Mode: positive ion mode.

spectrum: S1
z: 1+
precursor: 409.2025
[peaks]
153.0182: 611 = C7H5O4+
201.1269: 280 = C14H17O+
227.1090: 140
267.0697: 245
268.0736: 151
335.1324: 531
341.1391: 219 = C20H21O5+ (C5H8 lost)
353.1402: 675 = C21H21O5+ (C4H8 lost)
354.1462: 232
409.2009: 1000 = C25H29O5+ (precursor)
END
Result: Likely formula C25H28O5 ([M+H]+, ion C25H29O5+). Confidence 0.93. It comes off at 462 s.
Chance of each structure for C25H28O5 [M+H]+: Abyssinone V, CC(C)=CCc1cc(C2CC(=O)c3c(O)cc(O)cc3O2)cc(CC=C(C)C)c1O (0.36); CC(C)=CCc1cc(C2CC(=O)c3c(O)cc(O)cc3O2)cc2c1OC(C)(C)CC2 (0.05); none of these (0.59)

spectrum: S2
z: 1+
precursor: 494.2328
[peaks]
235.1333: 129
265.0831: 138
313.1587: 138
356.1268: 178
370.1510: 228
378.1122: 203 = C18H13FN7O2+
394.1429: 347
412.1474: 129
476.2206: 1000 = C25H27FN7O2+ (H2O lost)
477.2237: 298
END
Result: Best formula C25H28FN7O3 as [M+H]+; not identified further. It comes off at 463 s.

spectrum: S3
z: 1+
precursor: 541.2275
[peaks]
239.0736: 218
245.0827: 838 = C14H13O4+
257.0815: 247 = C15H13O4+
258.0811: 173
313.1458: 629 = C19H21O4+
417.0941: 145 = C24H17O7+
473.1600: 1000 = C28H25O7+ (C5H8 lost)
474.1568: 215
485.1638: 233
507.4957: 213
END
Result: Likely formula C33H32O7 ([M+H]+, ion C33H33O7+). Likely class: Coumarins and derivatives. Confidence 0.94. It comes off at 504 s.

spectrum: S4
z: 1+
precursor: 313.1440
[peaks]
145.1017: 63 = C11H13+
185.1350: 41
214.0297: 60
215.0361: 131
215.0721: 104
245.0797: 48 = C14H13O4+ (C5H8 lost)
257.0823: 717 = C15H13O4+ (C4H8 lost)
258.0853: 57
271.0953: 60 = C16H15O4+ (C3H6 lost)
313.1447: 1000 = C19H21O4+ (precursor)
END
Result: Likely formula C19H20O4 ([M+H]+, ion C19H21O4+). Confidence 0.96. It comes off at 522 s.

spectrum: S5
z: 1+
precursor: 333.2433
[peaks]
81.0702: 116 = C6H9+
95.0851: 121 = C7H11+
109.1012: 143 = C8H13+
123.1165: 81 = C9H15+
135.1198: 36
137.1334: 51 = C10H17+
233.1548: 42 = C15H21O2+
277.1801: 26 = C17H25O3+ (C4H8 lost)
315.2324: 50 = C21H31O2+ (H2O lost)
333.2434: 1000 = C21H33O3+ (precursor)
END
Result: The ion is C21H33O3+. Confidence 1.00. It comes off at 549 s.

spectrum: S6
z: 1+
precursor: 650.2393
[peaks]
257.0823: 49 = C15H13O4+
272.0578: 31
284.0564: 41 = C15H10NO5+
310.0691: 39 = C17H12NO5+
310.1086: 231 = C18H16NO4+
338.1028: 449 = C19H16NO5+
339.1069: 88
340.1196: 171 = C19H18NO5+
341.1220: 33
650.2393: 1000 = C38H36NO9+ (precursor)
END
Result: The ion is C38H36NO9+. Confidence 0.95. It comes off at 566 s.

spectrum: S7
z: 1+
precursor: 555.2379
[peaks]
245.0812: 1000 = C14H13O4+
246.0857: 119
257.0814: 360 = C15H13O4+
271.0986: 120 = C16H15O4+
313.1448: 705 = C19H21O4+
314.1475: 166
487.1741: 815 = C29H27O7+ (C5H8 lost)
488.1772: 303
499.1769: 324 = C30H27O7+ (C4H8 lost)
555.2346: 232 = C34H35O7+ (precursor)
END
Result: Likely formula C34H34O7 ([M+H]+, ion C34H35O7+). Confidence 0.92. It comes off at 576 s.

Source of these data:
Organism: Citrus sinensis
Mass spectrometer: maXis 4G
Preparation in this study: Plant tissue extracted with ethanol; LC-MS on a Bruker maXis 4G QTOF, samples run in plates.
Sample: material: Roots; hlb disease rating: 3.5; strain: Hamlin; genotype: rootstock: Swingle
Title: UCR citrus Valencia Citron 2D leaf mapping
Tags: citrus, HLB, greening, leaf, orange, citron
